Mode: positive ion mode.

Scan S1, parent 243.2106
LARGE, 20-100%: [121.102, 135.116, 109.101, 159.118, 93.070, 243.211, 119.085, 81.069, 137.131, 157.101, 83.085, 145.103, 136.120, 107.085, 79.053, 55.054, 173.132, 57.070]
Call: Ion formula C18H27+; adduct and structure open. (p = 0.93). Observed at 4.9 min.
Peak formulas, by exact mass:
  243.211: precursor
  173.132: C13H17+ loss of C5H10
  157.101: C12H13+ loss of C6H14
  135.116: C10H15+ loss of C8H12
  121.102: C9H13+ loss of C9H14
  119.085: C9H11+ loss of C9H16
  109.101: C8H13+ loss of C10H14
  107.085: C8H11+ loss of C10H16
  93.070: C7H9+ loss of C11H18
  83.085: C6H11+ loss of C12H16
  81.069: C6H9+ loss of C12H18
  79.053: C6H7+ loss of C12H20
  57.070: C4H9+ loss of C14H18
  55.054: C4H7+ loss of C14H20

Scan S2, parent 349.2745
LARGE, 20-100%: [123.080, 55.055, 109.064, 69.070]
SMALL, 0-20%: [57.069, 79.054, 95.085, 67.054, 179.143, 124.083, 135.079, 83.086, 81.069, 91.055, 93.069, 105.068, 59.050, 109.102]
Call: Likely formula C22H36O3 ([M+H]+, ion C22H37O3+). (p = 0.94). Observed at 6.8 min.
Peak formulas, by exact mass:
  179.143: C12H19O+ loss of C10H18O2
  135.079: C9H11O+
  123.080: C8H11O+
  109.064: C7H9O+
  95.085: C7H11+
  93.069: C7H9+
  91.055: C7H7+
  83.086: C6H11+
  81.069: C6H9+
  79.054: C6H7+
  69.070: C5H9+
  67.054: C5H7+
  59.050: C3H7O+
  57.069: C4H9+
  55.055: C4H7+

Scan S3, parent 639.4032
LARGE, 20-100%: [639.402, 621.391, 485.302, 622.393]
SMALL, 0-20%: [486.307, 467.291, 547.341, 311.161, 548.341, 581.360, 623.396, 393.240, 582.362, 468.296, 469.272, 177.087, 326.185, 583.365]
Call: Likely formula C40H56O5 ([M+Na]+, ion C40H56NaO5+). (p = 0.94). Observed at 5.2 min.
Possible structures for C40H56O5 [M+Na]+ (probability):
  0.14 Fucoxanthinol, CC(C=C=C1C(C)(C)CC(O)CC1(C)O)=CC=CC(C)=CC=CC=C(C)C=CC=C(C)C(=O)CC12OC1(C)CC(O)CC2(C)C
  0.03 Allenicmytiloxanthin, CC(C=C=C1C(C)(C)CC(O)CC1(C)O)=CC=CC(C)=CC=CC=C(C)C=CC=C(C)C(O)=CC(=O)C1(C)CC(O)CC1(C)C
  0.83 other
Peak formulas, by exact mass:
  639.402: precursor
  621.391: C40H54NaO4+ loss of H2O
  311.161: C18H24NaO3+
  177.087: C9H14NaO2+

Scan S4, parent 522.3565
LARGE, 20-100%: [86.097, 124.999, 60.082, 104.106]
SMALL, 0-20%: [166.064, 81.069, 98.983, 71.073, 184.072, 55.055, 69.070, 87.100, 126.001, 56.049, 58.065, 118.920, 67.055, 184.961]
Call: Level 3: C26H53NO7P | [M]+ | LPC 18:1 or isomer. Observed at 3.4 min.
Peak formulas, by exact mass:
  184.072: C5H15NO4P+
  166.064: C12H8N+
  124.999: C2H6O4P+
  104.106: C5H14NO+
  98.983: H4O4P+
  86.097: C5H12N+
  81.069: C6H9+
  69.070: C5H9+
  67.055: C5H7+
  60.082: C3H10N+
  58.065: C3H8N+
  56.049: C3H6N+
  55.055: C4H7+

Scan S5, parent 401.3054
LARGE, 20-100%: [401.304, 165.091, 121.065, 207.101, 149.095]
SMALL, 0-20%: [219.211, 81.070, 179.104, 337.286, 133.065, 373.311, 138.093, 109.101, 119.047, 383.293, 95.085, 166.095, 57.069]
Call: Ion formula C26H41O3+; adduct and structure open. (p = 0.98). Observed at 6.9 min.
Peak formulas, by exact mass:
  401.304: precursor
  383.293: C26H39O2+ loss of H2O
  373.311: C25H41O2+ loss of CO
  219.211: C16H27+ loss of C10H14O3
  207.101: C12H15O3+ loss of C14H26
  165.091: C10H13O2+
  149.095: C10H13O+
  121.065: C8H9O+
  109.101: C8H13+
  95.085: C7H11+
  81.070: C6H9+
  57.069: C4H9+

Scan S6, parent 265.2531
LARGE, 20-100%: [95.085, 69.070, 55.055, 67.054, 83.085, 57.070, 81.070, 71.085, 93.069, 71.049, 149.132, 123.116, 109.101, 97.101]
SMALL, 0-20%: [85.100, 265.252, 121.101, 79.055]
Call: Ion formula C18H33O+; adduct and structure open. (p = 1.00). Observed at 7.6 min.
Peak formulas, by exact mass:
  265.252: precursor
  149.132: C11H17+ loss of C7H16O
  123.116: C9H15+ loss of C9H18O
  121.101: C9H13+ loss of C9H20O
  109.101: C8H13+ loss of C10H20O
  97.101: C7H13+ loss of C11H20O
  95.085: C7H11+ loss of C11H22O
  93.069: C7H9+ loss of C11H24O
  85.100: C6H13+ loss of C12H20O
  83.085: C6H11+ loss of C12H22O
  81.070: C6H9+ loss of C12H24O
  71.085: C5H11+ loss of C13H22O
  71.049: C4H7O+ loss of C14H26
  69.070: C5H9+ loss of C13H24O
  67.054: C5H7+ loss of C13H26O
  57.070: C4H9+
  55.055: C4H7+

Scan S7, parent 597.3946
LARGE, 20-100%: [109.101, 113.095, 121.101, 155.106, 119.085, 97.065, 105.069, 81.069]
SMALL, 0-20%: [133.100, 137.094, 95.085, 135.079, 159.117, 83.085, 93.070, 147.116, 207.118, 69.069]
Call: Ion formula C40H53O4+; adduct and structure open. (p = 1.00). Observed at 6.2 min.
Peak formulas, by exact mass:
  159.117: C12H15+
  155.106: C9H15O2+
  147.116: C11H15+
  135.079: C9H11O+
  133.100: C10H13+
  121.101: C9H13+
  119.085: C9H11+
  113.095: C7H13O+
  109.101: C8H13+
  105.069: C8H9+
  97.065: C6H9O+
  95.085: C7H11+
  93.070: C7H9+
  83.085: C6H11+
  81.069: C6H9+
  69.069: C5H9+

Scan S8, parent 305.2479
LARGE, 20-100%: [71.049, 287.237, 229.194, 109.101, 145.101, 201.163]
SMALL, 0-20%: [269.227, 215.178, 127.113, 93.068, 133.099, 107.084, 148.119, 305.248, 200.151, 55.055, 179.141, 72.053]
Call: Ion formula C20H33O2+; adduct and structure open. (p = 1.00). Observed at 5.0 min.
Possible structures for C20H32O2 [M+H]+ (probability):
  0.10 oryzalexin D, C=CC1(C)C=C2C(O)CC3C(C)(C)C(O)CCC3(C)C2CC1
  0.05 Drostanolone, CC1CC2(C)C(CCC3C4CCC(O)C4(C)CCC32)CC1=O
  0.85 other
Peak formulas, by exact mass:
  305.248: precursor
  287.237: C20H31O+ loss of H2O
  269.227: C20H29+ loss of 2 H2O
  229.194: C17H25+ loss of C3H8O2
  201.163: C15H21+ loss of C5H12O2
  145.101: C11H13+ loss of C9H20O2
  109.101: C8H13+ loss of C12H20O2
  107.084: C8H11+ loss of C12H22O2
  71.049: C4H7O+

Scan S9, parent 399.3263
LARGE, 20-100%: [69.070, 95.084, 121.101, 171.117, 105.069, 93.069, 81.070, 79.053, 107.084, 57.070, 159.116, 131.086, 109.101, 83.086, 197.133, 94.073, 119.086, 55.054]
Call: Ion formula C27H43O2+; adduct and structure open. (p = 0.97). Observed at 5.1 min.
Possible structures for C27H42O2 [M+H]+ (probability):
  0.06 9,10-seco-5,7,10(19),22-cholestatetraene-1,3-diol, C=C1C(=CC=C2CCCC3(C)C2CCC3C(C)C=CCC(C)C)CC(O)CC1O
  0.05 C=C1C(=CC=C2C=CCC3(C)C2CCC3C(C)CCCC(C)(C)O)CCCC1O
  0.05 CC(=CCCC(C)C)C1CCC2C3CC(=O)C4CC(=O)CCC4(C)C3CCC12C
  0.04 CC(C)C(C)C=CC(C)C1CCC2C(=CC=C3CC(O)CCC3=O)CCCC21C
  0.80 other
Peak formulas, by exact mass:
  197.133: C15H17+
  171.117: C13H15+
  159.116: C12H15+
  131.086: C10H11+
  121.101: C9H13+
  119.086: C9H11+
  109.101: C8H13+
  105.069: C8H9+
  95.084: C7H11+
  93.069: C7H9+
  83.086: C6H11+
  81.070: C6H9+
  79.053: C6H7+
  69.070: C5H9+
  57.070: C4H9+
  55.054: C4H7+

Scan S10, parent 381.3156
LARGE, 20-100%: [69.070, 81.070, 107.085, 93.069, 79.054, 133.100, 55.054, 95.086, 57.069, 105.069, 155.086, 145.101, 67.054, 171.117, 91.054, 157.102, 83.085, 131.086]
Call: Formula only (level 4): ion C27H41O+; adduct uncertain. Observed at 6.1 min.
Peak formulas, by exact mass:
  171.117: C13H15+
  157.102: C12H13+
  155.086: C12H11+
  145.101: C11H13+
  133.100: C10H13+
  131.086: C10H11+
  107.085: C8H11+
  105.069: C8H9+
  95.086: C7H11+
  93.069: C7H9+
  91.054: C7H7+
  83.085: C6H11+
  81.070: C6H9+
  79.054: C6H7+
  69.070: C5H9+
  67.054: C5H7+
  57.069: C4H9+
  55.054: C4H7+

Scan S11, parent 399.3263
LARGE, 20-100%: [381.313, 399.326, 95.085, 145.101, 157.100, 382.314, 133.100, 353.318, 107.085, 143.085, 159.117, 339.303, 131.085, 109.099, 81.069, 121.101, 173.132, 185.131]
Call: Ion formula C27H43O2+; adduct and structure open. (p = 0.99). Observed at 5.8 min.
Peak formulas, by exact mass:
  399.326: precursor
  381.313: C27H41O+ loss of H2O
  353.318: C26H41+ loss of CH2O2
  339.303: C25H39+ loss of C2H4O2
  185.131: C14H17+
  173.132: C13H17+
  159.117: C12H15+
  157.100: C12H13+
  145.101: C11H13+
  143.085: C11H11+
  133.100: C10H13+
  131.085: C10H11+
  121.101: C9H13+
  107.085: C8H11+
  95.085: C7H11+
  81.069: C6H9+

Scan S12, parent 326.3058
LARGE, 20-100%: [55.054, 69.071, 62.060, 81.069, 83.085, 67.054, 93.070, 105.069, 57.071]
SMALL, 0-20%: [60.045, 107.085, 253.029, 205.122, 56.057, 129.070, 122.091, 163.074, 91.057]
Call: Lipid: NAE 18:1 (C20H39NO2, [M+H]+). Observed at 5.6 min.
Peak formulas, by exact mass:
  107.085: C8H11+
  93.070: C7H9+
  83.085: C6H11+
  81.069: C6H9+
  69.071: C5H9+
  67.054: C5H7+
  62.060: C2H8NO+
  57.071: C4H9+
  55.054: C4H7+

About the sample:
Source: Tunicata
MS platform: 6545 Q-TOF LC/MS
Preparation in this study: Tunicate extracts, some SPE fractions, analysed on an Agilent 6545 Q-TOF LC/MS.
Material: tunicate
Method: Agilent 6545 Q-TOF LC/MS
Project: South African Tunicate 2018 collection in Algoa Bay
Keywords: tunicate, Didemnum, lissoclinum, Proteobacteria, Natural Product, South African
